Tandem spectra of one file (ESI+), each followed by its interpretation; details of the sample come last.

{"title": "S1", "precursor_mz": 400.2865, "precursor_charge": "1+", "ions": [[85.065,31,"C5H9O+"],[93.070,5,"C7H9+"],[95.086,30,"C7H11+"],[107.086,7,"C8H11+"],[109.101,4],[119.086,9,"C9H11+"],[121.101,5,"C9H13+"],[133.101,5,"C10H13+"],[135.117,4],[149.132,6,"C11H17+"],[161.132,9,"C12H17+"],[165.078,4],[166.086,12,"C9H12NO2+"],[167.094,20,"C9H13NO2+•"],[168.102,4],[180.102,4,"C10H14NO2+"],[185.154,3],[192.102,6,"C11H14NO2+"],[193.110,4],[206.117,6,"C12H16NO2+"],[207.126,11,"C12H17NO2+•"],[208.133,15,"C12H18NO2+"],[215.180,4],[220.133,7,"C13H18NO2+"],[234.149,6,"C14H20NO2+"],[288.195,5,"C18H26NO2+"],[316.227,21,"C20H30NO2+ (C5H8O lost)"],[382.274,100,"C25H36NO2+ (H2O lost)"]]}
C25H38NO3+; most likely C25H37NO3 as [M+H]+. No structure assigned. Class: Prenol lipids. Estimated probability 0.94. RT = 401 s

{"title": "S2", "precursor_mz": 396.3328, "precursor_charge": "1+", "ions": [[83.086,4],[85.102,21,"C6H13+"],[89.060,100,"C4H9O2+"],[116.058,3],[129.070,6,"C10H9+"],[133.086,53,"C6H13O3+"],[141.164,4],[151.097,4],[177.112,10,"C8H17O4+"],[229.216,7],[239.149,24,"C10H23O6+"],[273.243,4],[379.305,36,"C20H43O6+ (NH3 lost)"]]}
C20H46NO6+; most likely C20H42O6 as [M+NH4]+. No structure assigned. Estimated probability 0.95. RT = 402 s.
Chance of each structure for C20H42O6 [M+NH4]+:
  2-[2-[2-[2-(2-decoxyethoxy)ethoxy]ethoxy]ethoxy]ethanol, CCCCCCCCCCOCCOCCOCCOCCOCCO, p=52%
  CCCCC(C)CCCCOCCOCCOCCOCCOCCO, p=6%
  CCCCCCC(C)CCOCCOCCOCCOCCOCCO, p=5%
  CC(C)CCCCCCCOCCOCCOCCOCCOCCO, p=4%
  CCCCCC(C)CCCOCCOCCOCCOCCOCCO, p=4%
  none of these, p=29%

{"title": "S3", "precursor_mz": 335.2116, "precursor_charge": "1+", "ions": [[83.086,4],[89.060,5],[91.055,8,"C7H7+"],[117.070,8,"C9H9+"],[120.045,5,"C7H6NO+"],[129.070,31,"C10H9+"],[131.086,3],[132.044,3],[143.086,8,"C11H11+"],[157.101,3],[199.148,3],[205.089,3],[206.096,10,"C15H12N+"],[218.097,3],[220.113,5,"C16H14N+"],[222.091,21,"C15H12NO+"],[233.084,17,"C16H11NO+•"],[234.091,53,"C16H12NO+"],[248.107,8,"C17H14NO+ (C5H13N lost)"],[290.190,6,"C21H24N+ (CH3NO lost)"],[318.185,100,"C22H24NO+ (NH3 lost)"],[335.211,45,"C22H27N2O+ (precursor)"]]}
C22H27N2O+; most likely C22H26N2O as [M+H]+. No structure assigned. Estimated probability 0.92. RT = 405 s

{"title": "S4", "precursor_mz": 644.4942, "precursor_charge": "1+", "ions": [[87.045,8,"C4H7O2+"],[89.060,100,"C4H9O2+"],[131.071,4,"C6H11O3+"],[133.086,75,"C6H13O3+"],[177.112,24,"C8H17O4+"],[182.081,3],[221.138,5,"C10H21O5+"],[459.280,27,"C20H43O11+"],[644.495,5,"C32H70NO11+ (precursor)"]]}
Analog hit: Polidocanol | CCCCCCCCCCCCOCCOCCOCCOCCOCCOCCOCCOCCOCCO | [M+NH4]+ | delta +44.0262 | +C2H4O. (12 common, 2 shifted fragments) Ion C32H70NO11+, neutral C32H66O11. Treat the relationship as a lead only. RT = 406 s

{"title": "S5", "precursor_mz": 446.2909, "precursor_charge": "1+", "ions": [[85.065,4,"C5H9O+"],[95.086,4,"C7H11+"],[107.086,4],[109.101,7,"C8H13+"],[135.117,7,"C10H15+"],[168.065,8,"C8H10NO3+"],[169.073,3],[182.081,100,"C9H12NO3+"],[183.089,8],[184.097,3],[196.097,7,"C10H14NO3+"],[208.097,9,"C11H14NO3+"],[221.104,5],[222.112,6,"C12H16NO3+"],[224.128,5,"C12H18NO3+"],[236.128,10,"C13H18NO3+"],[290.175,30,"C17H24NO3+"],[304.191,7,"C18H26NO3+"],[308.185,8,"C17H26NO4+"],[318.170,14,"C18H24NO4+"],[330.206,29,"C20H28NO3+"],[332.185,5,"C19H26NO4+"],[336.180,10,"C18H26NO5+"],[348.217,10,"C20H30NO4+ (C6H10O lost)"],[396.253,3],[414.264,4],[428.280,19,"C26H38NO4+ (H2O lost)"],[446.290,54,"C26H40NO5+ (precursor)"]]}
Composition C26H40NO5+; not identified further. Estimated probability 1.00. RT = 407 s

{"title": "S6", "precursor_mz": 362.2326, "precursor_charge": "1+", "ions": [[93.070,13,"C7H9+"],[107.086,5,"C8H11+"],[147.117,8,"C11H15+"],[168.065,9,"C8H10NO3+"],[182.081,88,"C9H12NO3+"],[183.089,6],[196.097,3],[206.081,3],[208.097,6,"C11H14NO3+"],[221.104,3],[222.112,19,"C12H16NO3+"],[224.128,5,"C12H18NO3+"],[236.128,7,"C13H18NO3+"],[288.159,6,"C17H22NO3+ (C4H10O lost)"],[330.206,100,"C20H28NO3+ (CH4O lost)"]]}
C21H32NO4+; most likely C21H31NO4 as [M+H]+. No structure assigned. Estimated probability 0.97. RT = 407 s.
Chance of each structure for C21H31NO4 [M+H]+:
  COc1[nH]c(CC=C(C)CC=CC(C)=CC(C)OC)c(C)c(=O)c1OC (in silico), p=13%
  none of these, p=87%

{"title": "S7", "precursor_mz": 324.2532, "precursor_charge": "1+", "ions": [[81.070,3],[93.070,5,"C7H9+"],[95.086,6,"C7H11+"],[105.070,100,"C8H9+"],[107.086,14,"C8H11+"],[109.101,11,"C8H13+"],[119.086,31,"C9H11+"],[121.101,16,"C9H13+"],[123.117,6,"C9H15+"],[133.101,11,"C10H13+"],[135.117,7,"C10H15+"],[145.101,6,"C11H13+"],[147.117,4,"C11H15+"],[159.117,25,"C12H15+"],[161.132,21,"C12H17+"],[173.132,20,"C13H17+"],[187.148,6],[215.179,13,"C16H23+"],[229.195,5,"C17H25+ (C2H9NO3 lost)"],[289.216,10,"C19H29O2+ (H2O + NH3 lost)"]]}
C19H34NO3+; most likely C19H30O3 as [M+NH4]+. No structure assigned. Estimated probability 0.94. RT = 407 s

{"title": "S8", "precursor_mz": 232.1693, "precursor_charge": "1+", "ions": [[91.055,7,"C7H7+"],[105.034,4,"C7H5O+"],[116.050,5,"C8H6N+"],[117.070,10,"C9H9+"],[129.070,22,"C10H9+"],[130.065,12,"C9H8N+"],[131.086,4],[132.081,7,"C9H10N+"],[134.060,10,"C8H8NO+ (C7H14 lost)"],[143.073,47,"C10H9N+•"],[143.085,9,"C11H11+ (C4H11NO lost)"],[144.081,100,"C10H10N+ (C5H12O lost)"],[148.075,4,"C9H10NO+ (C6H12 lost)"],[156.081,6],[157.089,4],[214.159,43,"C15H20N+ (H2O lost)"],[232.169,55,"C15H22NO+ (precursor)"]]}
Composition C15H22NO+; not identified further. Estimated probability 0.96. RT = 408 s

{"title": "S9", "precursor_mz": 387.3106, "precursor_charge": "1+", "ions": [[81.070,6,"C6H9+"],[83.086,15,"C6H11+"],[93.070,9,"C7H9+"],[95.086,9,"C7H11+"],[97.065,9,"C6H9O+"],[107.086,10,"C8H11+"],[109.102,9,"C8H13+"],[111.081,10,"C7H11O+"],[115.076,5,"C6H11O2+"],[121.101,10,"C9H13+"],[123.117,3,"C9H15+"],[125.096,4,"C8H13O+"],[125.133,3],[129.091,4,"C7H13O2+"],[149.132,83,"C11H17+"],[167.143,100,"C11H19O+"],[185.154,89,"C11H21O2+"]]}
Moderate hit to Bourgeanic acid, CCC(C)CC(C)C(O)C(C)C(=O)OC(C(C)CC(C)CC)C(C)C(=O)O; C22H42O5 as [M+H]+. The formula is firmer than the structure. RT = 409 s

{"title": "S10", "precursor_mz": 512.4163, "precursor_charge": "1+", "ions": [[85.102,4,"C6H13+"],[87.045,3],[89.060,100,"C4H9O2+"],[133.086,81,"C6H13O3+"],[177.112,22,"C8H17O4+"],[182.081,6,"C9H12NO3+"],[221.138,4],[239.149,4,"C10H23O6+"],[283.175,5,"C12H27O7+"],[327.201,57,"C14H31O8+"]]}
C26H58NO8+; most likely C26H54O8 as [M+NH4]+. No structure assigned. Class: Organooxygen compounds. Estimated probability 0.95. RT = 409 s.
Chance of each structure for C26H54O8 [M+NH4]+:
  Dodecylheptaglycol, CCCCCCCCCCCCOCCOCCOCCOCCOCCOCCOCCO, p=30%
  CCCCCCCCCCC(C)OCCOCCOCCOCCOCCOCCOCCO (in silico), p=5%
  none of these, p=65%

{"title": "S11", "precursor_mz": 319.2268, "precursor_charge": "1+", "ions": [[81.070,10,"C6H9+"],[91.055,5,"C7H7+"],[93.070,3],[95.086,9,"C7H11+"],[105.070,100,"C8H9+"],[107.086,3],[119.049,63,"C8H7O+"],[131.086,69,"C10H11+"],[143.085,10,"C11H11+"],[145.101,15,"C11H13+"],[147.080,4,"C10H11O+"],[149.132,4,"C11H17+"],[155.085,8,"C12H11+"],[157.101,5,"C12H13+"],[159.117,5,"C12H15+"],[169.101,3],[171.117,10,"C13H15+"],[173.132,15,"C13H17+"],[183.117,25],[185.132,4,"C14H17+"],[187.112,4],[191.143,5,"C13H19O+"],[195.117,5],[197.132,11],[201.127,12,"C14H17O+"],[209.153,7,"C13H21O2+"],[265.195,11,"C20H25+ (3 H2O lost)"],[283.205,22,"C20H27O+ (2 H2O lost)"]]}
Composition C20H31O3+; not identified further. Estimated probability 1.00. RT = 410 s

{"title": "S12", "precursor_mz": 366.3231, "precursor_charge": "1+", "ions": [[85.102,20,"C6H13+"],[89.060,100],[105.034,9],[107.071,6,"C4H11O3+"],[119.086,3],[133.086,44],[151.096,7,"C6H15O4+"],[177.112,11],[195.123,51,"C8H19O5+"],[243.232,5],[349.295,43,"C19H41O5+ (NH3 lost)"]]}
C19H44NO5+; most likely C19H40O5 as [M+NH4]+. No structure assigned. Estimated probability 0.99. RT = 412 s.
Chance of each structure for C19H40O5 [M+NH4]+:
  2-[2-[2-(2-undecoxyethoxy)ethoxy]ethoxy]ethanol, CCCCCCCCCCCOCCOCCOCCOCCO, p=23%
  none of these, p=77%

{"title": "S13", "precursor_mz": 394.3541, "precursor_charge": "1+", "ions": [[81.071,13,"C6H9+"],[85.102,13,"C6H13+"],[89.060,87],[91.055,12,"C7H7+"],[95.086,10,"C7H11+"],[107.086,9,"C8H11+"],[109.102,9,"C8H13+"],[115.055,15],[119.086,11,"C9H11+"],[121.101,11,"C9H13+"],[133.086,43],[149.133,9,"C11H17+"],[159.117,11,"C12H15+"],[161.132,13,"C12H17+"],[171.117,9],[175.111,35],[177.112,12],[191.154,16],[192.158,16],[195.123,55,"C8H19O5+"],[209.165,9],[210.168,12],[227.200,21],[243.233,9],[331.256,10],[349.295,100,"C19H41O5+ (C2H7N lost)"],[376.303,10],[394.353,54,"C21H48NO5+ (precursor)"]]}
C21H48NO5+; most likely C21H44O5 as [M+NH4]+. No structure assigned. Estimated probability 0.92. RT = 412 s.
Chance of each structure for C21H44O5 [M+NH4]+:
  2-[2-[2-(2-tridecoxyethoxy)ethoxy]ethoxy]ethanol, CCCCCCCCCCCCCOCCOCCOCCOCCO, p=41%
  none of these, p=59%

{"title": "S14", "precursor_mz": 410.3624, "precursor_charge": "1+", "ions": [[79.055,9,"C6H7+"],[81.070,100,"C6H9+"],[83.086,8,"C6H11+"],[93.070,24,"C7H9+"],[95.086,57,"C7H11+"],[105.070,17,"C8H9+"],[107.086,31,"C8H11+"],[109.101,40,"C8H13+"],[119.086,21,"C9H11+"],[121.101,27,"C9H13+"],[123.117,23,"C9H15+"],[133.101,17,"C10H13+"],[135.117,21,"C10H15+"],[137.133,16,"C10H17+"],[145.101,10,"C11H13+"],[147.117,16,"C11H15+"],[149.132,18,"C11H17+"],[151.112,24,"C10H15O+"],[159.117,16,"C12H15+"],[161.132,14,"C12H17+"],[163.148,12,"C12H19+"],[173.132,9,"C13H17+"],[175.148,10,"C13H19+"],[177.164,8,"C13H21+"],[187.148,8,"C14H19+"],[189.164,9,"C14H21+"],[201.164,8,"C15H21+"],[215.179,9,"C16H23+"]]}
C25H48NO3+; most likely C25H44O3 as [M+NH4]+. No structure assigned. Estimated probability 0.96. RT = 415 s

{"title": "S15", "precursor_mz": 414.2635, "precursor_charge": "1+", "ions": [[83.050,55,"C5H7O+"],[121.101,5,"C9H13+"],[147.117,5,"C11H15+"],[168.065,10,"C8H10NO3+"],[170.081,10,"C8H12NO3+"],[182.081,51,"C9H12NO3+"],[183.089,13,"C9H13NO3+•"],[196.097,5,"C10H14NO3+"],[206.081,11,"C11H12NO3+"],[207.089,5],[208.097,49,"C11H14NO3+"],[220.097,7,"C12H14NO3+"],[221.105,9,"C12H15NO3+•"],[222.112,14,"C12H16NO3+"],[223.120,5],[234.112,11,"C13H16NO3+"],[235.120,4],[236.128,5,"C13H18NO3+"],[248.128,10,"C14H18NO3+"],[260.128,9,"C15H18NO3+"],[286.143,5,"C17H20NO3+"],[298.179,6,"C19H24NO2+"],[302.175,9,"C18H24NO3+"],[314.175,22,"C19H24NO3+"],[329.198,17,"C20H27NO3+•"],[330.206,7,"C20H28NO3+ (C5H8O lost)"],[396.253,12,"C25H34NO3+ (H2O lost)"],[414.264,100,"C25H36NO4+ (precursor)"]]}
C25H36NO4+; most likely C25H35NO4 as [M+H]+. No structure assigned. Estimated probability 0.84. RT = 418 s.
Chance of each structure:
  Piericidin C1, COc1nc(CC=C(C)CC=CC(C)=CC(C)C(O)C2(C)OC2C)c(C)c(O)c1OC as [M+H-H2O]+, p=9%
  CC=C(C)C(=O)C(C)C=C(C)CC=CC(C)=CCc1nc(OC)c(OC)c(O)c1C as [M+H]+ (in silico), p=9%
  none of these, p=82%

{"title": "S16", "precursor_mz": 280.2639, "precursor_charge": "1+", "ions": [[81.070,83,"C6H9+"],[83.086,49,"C6H11+"],[93.070,20,"C7H9+"],[95.086,100,"C7H11+"],[97.065,14,"C6H9O+"],[97.102,42,"C7H13+"],[100.076,18,"C5H10NO+"],[105.070,14,"C8H9+"],[107.086,25,"C8H11+"],[109.101,69,"C8H13+"],[111.081,14,"C7H11O+"],[114.092,21,"C6H12NO+"],[119.086,24,"C9H11+"],[121.101,32,"C9H13+"],[123.117,38,"C9H15+"],[133.101,35,"C10H13+"],[135.117,22,"C10H15+"],[137.132,18,"C10H17+"],[147.117,28,"C11H15+"],[149.132,22,"C11H17+"],[151.148,15,"C11H19+"],[161.132,25],[163.148,17,"C12H19+"],[165.164,16,"C12H21+"],[175.148,18],[245.226,73,"C18H29+ (H2O + NH3 lost)"],[263.237,77,"C18H31O+ (NH3 lost)"],[280.263,52,"C18H34NO+ (precursor)"]]}
Composition C18H34NO+; not identified further. Estimated probability 0.99. RT = 421 s

{"title": "S17", "precursor_mz": 275.2011, "precursor_charge": "1+", "ions": [[81.070,10,"C6H9+"],[89.060,14],[93.070,13,"C7H9+"],[95.086,24,"C7H11+"],[107.071,10],[107.086,38,"C8H11+"],[109.101,59,"C8H13+"],[119.086,35,"C9H11+"],[121.101,36,"C9H13+"],[123.117,28,"C9H15+"],[133.101,30,"C10H13+"],[135.117,20,"C10H15+"],[137.132,11,"C10H17+"],[145.101,20,"C11H13+"],[147.117,14,"C11H15+"],[153.091,13,"C9H13O2+"],[159.117,99,"C12H15+"],[161.132,36,"C12H17+"],[167.107,21,"C10H15O2+"],[173.132,82,"C13H17+"],[177.091,10,"C11H13O2+ (C7H14 lost)"],[187.148,21,"C14H19+ (C4H8O2 lost)"],[191.106,12,"C12H15O2+ (C6H12 lost)"],[205.122,16,"C13H17O2+ (C5H10 lost)"],[215.179,52,"C16H23+ (C2H4O2 lost)"],[219.138,19,"C14H19O2+ (C4H8 lost)"],[257.190,10,"C18H25O+ (H2O lost)"],[275.200,100,"C18H27O2+ (precursor)"]]}
Composition C18H27O2+; not identified further. Estimated probability 1.00. RT = 423 s

{"title": "S18", "precursor_mz": 618.4377, "precursor_charge": "1+", "ions": [[95.086,2,"C7H11+"],[97.065,2,"C6H9O+"],[97.102,2,"C7H13+"],[107.086,2,"C8H11+"],[109.101,2,"C8H13+"],[119.086,2,"C9H11+"],[121.101,2,"C9H13+"],[135.117,4,"C10H15+"],[161.133,3,"C12H17+"],[168.066,5,"C8H10NO3+"],[182.081,34,"C9H12NO3+"],[183.089,4,"C9H13NO3+•"],[196.097,3,"C10H14NO3+"],[208.097,9,"C11H14NO3+"],[222.112,3,"C12H16NO3+"],[224.128,2,"C12H18NO3+"],[236.129,2,"C13H18NO3+"],[248.128,2,"C14H18NO3+"],[250.144,3,"C14H20NO3+"],[262.143,2,"C15H20NO3+"],[278.175,3,"C16H24NO3+"],[384.254,2,"C24H34NO3+"],[398.268,6,"C25H36NO3+"],[402.264,3,"C24H36NO4+"],[416.279,18,"C25H38NO4+"],[434.290,3,"C25H40NO5+"],[600.425,11,"C36H58NO6+ (H2O lost)"],[618.436,100,"C36H60NO7+ (precursor)"]]}
Tentative composition C36H60NO7+. Estimated probability 0.83. RT = 423 s

{"title": "S19", "precursor_mz": 453.3365, "precursor_charge": "1+", "ions": [[81.070,26,"C6H9+"],[93.070,11,"C7H9+"],[95.086,21,"C7H11+"],[107.086,13,"C8H11+"],[143.086,9,"C11H11+"],[149.132,20,"C11H17+"],[157.101,16,"C12H13+"],[169.101,34,"C13H13+"],[171.117,12,"C13H15+"],[181.101,22,"C14H13+"],[183.117,34,"C14H15+"],[193.101,13,"C15H13+"],[194.109,15,"C15H14+•"],[195.117,66,"C15H15+"],[197.132,10,"C15H17+"],[205.071,14],[206.074,8],[207.117,26,"C16H15+"],[208.125,15,"C16H16+•"],[209.132,79,"C16H17+"],[221.132,9,"C17H17+"],[222.140,19,"C17H18+•"],[223.148,46,"C17H19+"],[236.155,12,"C18H20+•"],[251.179,100,"C19H23+"],[258.110,15],[259.114,17],[435.326,21,"C30H43O2+ (H2O lost)"]]}
Tentative composition C30H45O3+. Estimated probability 0.86. RT = 425 s

{"title": "S20", "precursor_mz": 672.4828, "precursor_charge": "1+", "ions": [[85.065,7,"C5H9O+"],[89.060,8],[95.086,5,"C7H11+"],[107.086,27,"C8H11+"],[109.102,3],[133.086,5],[135.117,4],[145.101,4],[168.065,6,"C8H10NO3+"],[173.132,5,"C13H17+"],[182.081,100,"C9H12NO3+"],[183.089,10],[210.076,6,"C10H12NO4+"],[212.092,7,"C10H14NO4+"],[234.113,4,"C13H16NO3+"],[240.122,5,"C12H18NO4+"],[252.123,10,"C13H18NO4+"],[262.143,4],[264.123,7,"C14H18NO4+"],[316.155,4],[328.191,15,"C20H26NO3+"],[346.201,21,"C20H28NO4+"],[412.248,15,"C25H34NO4+"],[430.259,12,"C25H36NO5+"],[654.473,6,"C40H64NO6+ (H2O lost)"],[672.484,31,"C40H66NO7+ (precursor)"]]}
Composition C40H66NO7+; not identified further. Estimated probability 0.93. RT = 429 s

{"title": "S21", "precursor_mz": 289.2516, "precursor_charge": "1+", "ions": [[79.055,12,"C6H7+"],[81.071,100,"C6H9+"],[83.086,12,"C6H11+"],[93.070,32,"C7H9+"],[95.086,68,"C7H11+"],[105.070,34,"C8H9+"],[107.086,44,"C8H11+"],[109.065,11,"C7H9O+"],[109.101,59,"C8H13+"],[119.086,24,"C9H11+"],[121.101,31,"C9H13+"],[123.117,25,"C9H15+"],[133.101,27,"C10H13+"],[135.117,20,"C10H15+"],[145.101,12,"C11H13+"],[147.117,23,"C11H15+"],[149.133,19,"C11H17+"],[151.112,28,"C10H15O+"],[159.117,18,"C12H15+"],[161.132,18,"C12H17+"],[163.148,12,"C12H19+"],[173.132,13,"C13H17+"],[175.148,11,"C13H19+"],[189.164,12,"C14H21+"],[201.163,12,"C15H21+ (C5H12O lost)"],[215.179,12,"C16H23+ (C4H10O lost)"],[271.242,12,"C20H31+ (H2O lost)"],[289.251,29,"C20H33O+ (precursor)"]]}
Composition C20H33O+; not identified further. Estimated probability 1.00. RT = 430 s

{"title": "S22", "precursor_mz": 282.2792, "precursor_charge": "1+", "ions": [[81.070,30,"C6H9+"],[83.086,53,"C6H11+"],[85.102,10,"C6H13+"],[86.061,9,"C4H8NO+"],[93.070,13,"C7H9+"],[95.086,35,"C7H11+"],[97.065,15,"C6H9O+"],[97.102,53,"C7H13+"],[100.076,17,"C5H10NO+"],[107.086,17,"C8H11+"],[109.101,22,"C8H13+"],[111.081,16,"C7H11O+"],[111.117,26,"C8H15+"],[114.092,21,"C6H12NO+"],[121.101,27,"C9H13+"],[123.117,10,"C9H15+"],[125.096,11,"C8H13O+"],[128.107,10,"C7H14NO+"],[135.117,31,"C10H15+"],[137.132,6,"C10H17+"],[139.112,7,"C9H15O+"],[142.123,7,"C8H16NO+"],[149.132,22,"C11H17+"],[163.148,13],[177.164,9],[247.242,43,"C18H31+ (H2O + NH3 lost)"],[265.252,36,"C18H33O+ (NH3 lost)"],[282.279,100,"C18H36NO+ (precursor)"]]}
Composition C18H36NO+; not identified further. Estimated probability 1.00. RT = 433 s

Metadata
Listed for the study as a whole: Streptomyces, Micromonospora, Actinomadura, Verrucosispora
Mass spectrometer: Q Exactive
Strain: PTE-034
Medium: medium A1
Extract: ethyl acetate
Time: 7 days
Method: Q Exactive, C18, positive mode
Material: bacterial culture crude extract
Project: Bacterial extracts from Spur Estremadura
Tags: Spur Estremadura, Bacteria, Marine bacteria
